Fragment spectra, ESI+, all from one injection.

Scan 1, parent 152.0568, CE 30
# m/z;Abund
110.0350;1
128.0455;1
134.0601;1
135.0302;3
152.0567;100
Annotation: Composition C5H6N5O+; not identified further. Retention 8.2 min.
Peak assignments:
m/z 110.0350 C4H4N3O+ (loss of CH2N2)
m/z 135.0302 C5H3N4O+ (loss of NH3)
m/z 152.0567 C5H6N5O+ precursor

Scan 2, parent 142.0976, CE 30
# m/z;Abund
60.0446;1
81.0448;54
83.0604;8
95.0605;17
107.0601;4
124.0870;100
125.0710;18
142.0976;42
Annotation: Level 2: Histidinol | C6H11N3O | [M+H]+ | NC(CO)Cc1cnc[nH]1. Belongs to Organic nitrogen compounds / Organonitrogen compounds. Retention 8.2 min.
Peak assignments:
m/z 60.0446 C2H6NO+ (loss of C4H6N2)
m/z 81.0448 C4H5N2+ (*Cc1cnc[nH]1)
m/z 83.0604 C4H7N2+ (*Cc1cnc[nH]1)
m/z 95.0605 C5H7N2+ (loss of CH5NO)
m/z 107.0601 C6H7N2+ (loss of H2O + NH3)
m/z 124.0870 C6H10N3+ (loss of H2O)
m/z 125.0710 C6H9N2O+ (loss of NH3)
m/z 142.0976 C6H12N3O+ precursor

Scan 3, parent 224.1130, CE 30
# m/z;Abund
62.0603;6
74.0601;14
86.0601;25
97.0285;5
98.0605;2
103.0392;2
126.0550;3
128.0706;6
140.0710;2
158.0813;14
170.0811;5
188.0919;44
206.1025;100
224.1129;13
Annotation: C8H18NO6+; most likely C8H17NO6 as [M+H]+. No structure assigned. Likely class: Organooxygen compounds. Retention 8.3 min.
Peak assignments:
m/z 62.0603 C2H8NO+
m/z 74.0601 C3H8NO+
m/z 86.0601 C4H8NO+
m/z 97.0285 C5H5O2+
m/z 128.0706 C6H10NO2+ (loss of C2H8O4)
m/z 158.0813 C7H12NO3+ (loss of CH6O3)
m/z 170.0811 C8H12NO3+ (loss of 3 H2O)
m/z 188.0919 C8H14NO4+ (loss of 2 H2O)
m/z 206.1025 C8H16NO5+ (loss of H2O)
m/z 224.1129 C8H18NO6+ precursor
Ranked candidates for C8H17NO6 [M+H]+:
O=CC(NCCO)C(O)C(O)C(O)CO (in silico) (0.12)
3-(2-hydroxyethylamino)-6-(hydroxymethyl)oxane-2,4,5-triol, OCCNC1C(O)OC(CO)C(O)C1O (0.07)
OCCNCC1OC(O)(CO)C(O)C1O (0.04)
not listed (0.77)

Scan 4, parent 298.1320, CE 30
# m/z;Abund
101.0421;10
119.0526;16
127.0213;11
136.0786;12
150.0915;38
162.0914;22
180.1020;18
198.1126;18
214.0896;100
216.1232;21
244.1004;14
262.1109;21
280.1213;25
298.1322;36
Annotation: C11H24NO6S+; most likely C11H23NO6S as [M+H]+. No structure assigned. Likely class: Organooxygen compounds. Retention 8.3 min.
Peak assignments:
m/z 101.0421 C5H9S+
m/z 119.0526 C5H11OS+
m/z 127.0213 C6H7OS+
m/z 136.0786 C5H14NOS+
m/z 150.0915 C9H12NO+
m/z 162.0914 C10H12NO+
m/z 180.1020 C10H14NO2+
m/z 198.1126 C10H16NO3+
m/z 214.0896 C10H16NO2S+ (loss of CH8O4)
m/z 216.1232 C10H18NO4+ (loss of CH6O2S)
m/z 244.1004 C11H18NO3S+ (loss of 3 H2O)
m/z 262.1109 C11H20NO4S+ (loss of 2 H2O)
m/z 280.1213 C11H22NO5S+ (loss of H2O)
m/z 298.1322 C11H24NO6S+ precursor

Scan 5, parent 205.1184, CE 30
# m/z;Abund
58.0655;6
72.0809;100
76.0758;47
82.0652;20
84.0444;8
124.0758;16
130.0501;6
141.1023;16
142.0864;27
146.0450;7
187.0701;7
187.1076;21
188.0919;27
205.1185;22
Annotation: C8H17N2O4+; most likely C8H16N2O4 as [M+H]+. No structure assigned. Likely class: Carboxylic acids and derivatives. Retention 8.3 min.
Peak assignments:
m/z 58.0655 C3H8N+
m/z 72.0809 C4H10N+
m/z 76.0758 C3H10NO+
m/z 82.0652 C5H8N+
m/z 84.0444 C4H6NO+
m/z 124.0758 C7H10NO+ (loss of CH7NO3)
m/z 130.0501 C5H8NO3+ (loss of C3H9NO)
m/z 141.1023 C7H13N2O+ (loss of CH2O2 + H2O)
m/z 142.0864 C7H12NO2+ (loss of CH5NO2)
m/z 146.0450 C5H8NO4+ (loss of C3H9N)
m/z 187.1076 C8H15N2O3+ (loss of H2O)
m/z 188.0919 C8H14NO4+ (loss of NH3)
m/z 205.1185 C8H17N2O4+ precursor

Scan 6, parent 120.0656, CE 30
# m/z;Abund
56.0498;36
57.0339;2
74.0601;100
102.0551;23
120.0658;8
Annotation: C4H10NO3+; most likely C4H9NO3 as [M+H]+. No structure assigned. Likely class: Carboxylic acids and derivatives. Retention 8.3 min.
Peak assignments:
m/z 56.0498 C3H6N+ (loss of CH2O2 + H2O)
m/z 74.0601 C3H8NO+ (loss of CH2O2)
m/z 102.0551 C4H8NO2+ (loss of H2O)
m/z 120.0658 C4H10NO3+ precursor
Ranked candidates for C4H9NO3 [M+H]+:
threonine, CC(O)C(N)C(=O)O (0.14)
not listed (0.86)

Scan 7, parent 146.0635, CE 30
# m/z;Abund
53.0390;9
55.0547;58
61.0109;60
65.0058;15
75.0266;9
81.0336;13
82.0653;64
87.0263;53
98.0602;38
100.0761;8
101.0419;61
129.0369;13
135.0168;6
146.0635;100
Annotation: Composition C6H12NOS+; not identified further. Likely class: Sulfoxides. Retention 8.3 min.
Peak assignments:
m/z 53.0390 C4H5+ (loss of C2H7NOS)
m/z 55.0547 C4H7+ (loss of C2H5NOS)
m/z 61.0109 C2H5S+ (loss of C4H7NO)
m/z 65.0058 CH5OS+ (loss of C5H7N)
m/z 75.0266 C3H7S+ (loss of C3H5NO)
m/z 81.0336 C5H5O+ (loss of CH7NS)
m/z 82.0653 C5H8N+ (loss of CH4OS)
m/z 87.0263 C4H7S+ (loss of C2H5NO)
m/z 98.0602 C5H8NO+ (loss of CH4S)
m/z 100.0761 C5H10NO+ (loss of CH2S)
m/z 101.0419 C5H9S+ (loss of CH3NO)
m/z 129.0369 C6H9OS+ (loss of NH3)
m/z 146.0635 C6H12NOS+ precursor

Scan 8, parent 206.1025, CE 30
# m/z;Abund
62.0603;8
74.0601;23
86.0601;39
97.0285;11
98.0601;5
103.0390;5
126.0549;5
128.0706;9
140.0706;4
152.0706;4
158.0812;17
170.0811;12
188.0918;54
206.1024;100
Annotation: Composition C8H16NO5+; not identified further. Likely class: Organooxygen compounds. Retention 8.3 min.
Peak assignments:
m/z 62.0603 C2H8NO+
m/z 74.0601 C3H8NO+
m/z 86.0601 C4H8NO+
m/z 97.0285 C5H5O2+
m/z 98.0601 C5H8NO+
m/z 103.0390 C4H7O3+
m/z 126.0549 C6H8NO2+ (loss of C2H8O3)
m/z 128.0706 C6H10NO2+ (loss of C2H6O3)
m/z 140.0706 C7H10NO2+ (loss of CH6O3)
m/z 152.0706 C8H10NO2+ (loss of 3 H2O)
m/z 158.0812 C7H12NO3+ (loss of CH4O2)
m/z 170.0811 C8H12NO3+ (loss of 2 H2O)
m/z 188.0918 C8H14NO4+ (loss of H2O)
m/z 206.1024 C8H16NO5+ precursor

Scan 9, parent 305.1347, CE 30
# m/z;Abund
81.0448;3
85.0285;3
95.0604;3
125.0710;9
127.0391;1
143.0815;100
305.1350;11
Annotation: C12H21N2O7+; most likely C12H20N2O7 as [M+H]+. No structure assigned. Retention 8.3 min.
Peak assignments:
m/z 125.0710 C6H9N2O+
m/z 143.0815 C6H11N2O2+
m/z 305.1350 C12H21N2O7+ precursor

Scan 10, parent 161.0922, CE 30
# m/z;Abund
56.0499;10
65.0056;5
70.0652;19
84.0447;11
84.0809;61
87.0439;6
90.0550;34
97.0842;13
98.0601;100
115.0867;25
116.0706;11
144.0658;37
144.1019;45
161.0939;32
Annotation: C6H13N2O3+; most likely C6H12N2O3 as [M+H]+. No structure assigned. Likely class: Carboxylic acids and derivatives. Retention 8.3 min.
Peak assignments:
m/z 56.0499 C3H6N+
m/z 70.0652 C4H8N+ (loss of C2H5NO3)
m/z 84.0447 C4H6NO+ (loss of C2H7NO2)
m/z 84.0809 C5H10N+ (loss of CH3NO3)
m/z 87.0439 C4H7O2+ (loss of C2H6N2O)
m/z 90.0550 C3H8NO2+ (loss of C3H5NO)
m/z 98.0601 C5H8NO+ (loss of CH5NO2)
m/z 115.0867 C5H11N2O+ (loss of CH2O2)
m/z 116.0706 C5H10NO2+ (loss of CH3NO)
m/z 144.0658 C6H10NO3+ (loss of NH3)
m/z 161.0939 C6H13N2O3+ precursor
Ranked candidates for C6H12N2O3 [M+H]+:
alanyl-L-alanine, CC(N)C(=O)NC(C)C(=O)O (0.22)
beta-Ala-Ala, CC(NC(=O)CCN)C(=O)O (0.09)
not listed (0.69)

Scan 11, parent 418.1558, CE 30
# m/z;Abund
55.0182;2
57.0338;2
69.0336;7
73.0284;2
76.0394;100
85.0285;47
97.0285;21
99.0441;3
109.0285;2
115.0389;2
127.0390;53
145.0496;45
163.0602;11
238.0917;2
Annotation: Composition C14H28NO13+; not identified further. Another ion of the same compound would help confirm this. Retention 8.3 min.
Peak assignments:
m/z 69.0336 C4H5O+
m/z 76.0394 C2H6NO2+
m/z 85.0285 C4H5O2+
m/z 97.0285 C5H5O2+
m/z 127.0390 C6H7O3+
m/z 145.0496 C6H9O4+
m/z 163.0602 C6H11O5+

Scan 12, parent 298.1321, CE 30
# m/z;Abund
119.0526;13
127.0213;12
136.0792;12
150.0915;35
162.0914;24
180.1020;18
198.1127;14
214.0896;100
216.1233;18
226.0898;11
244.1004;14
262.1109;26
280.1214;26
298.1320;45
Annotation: C11H24NO6S+; most likely C11H23NO6S as [M+H]+. No structure assigned. Likely class: Organooxygen compounds. Retention 8.3 min.
Peak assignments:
m/z 119.0526 C5H11OS+
m/z 127.0213 C6H7OS+
m/z 136.0792 C5H14NOS+
m/z 150.0915 C9H12NO+
m/z 162.0914 C10H12NO+
m/z 180.1020 C10H14NO2+
m/z 198.1127 C10H16NO3+
m/z 214.0896 C10H16NO2S+ (loss of CH8O4)
m/z 216.1233 C10H18NO4+ (loss of CH6O2S)
m/z 226.0898 C11H16NO2S+ (loss of H8O4)
m/z 244.1004 C11H18NO3S+ (loss of 3 H2O)
m/z 262.1109 C11H20NO4S+ (loss of 2 H2O)
m/z 280.1214 C11H22NO5S+ (loss of H2O)
m/z 298.1320 C11H24NO6S+ precursor

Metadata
Organism: Arabidopsis thaliana
Acquired on: Thermo Q Exactive HF hybrid Orbitrap
Material: plant tissue
Method: HILIC amide, positive mode
Study: Arabidopsis Nit1 knockout metabolomics
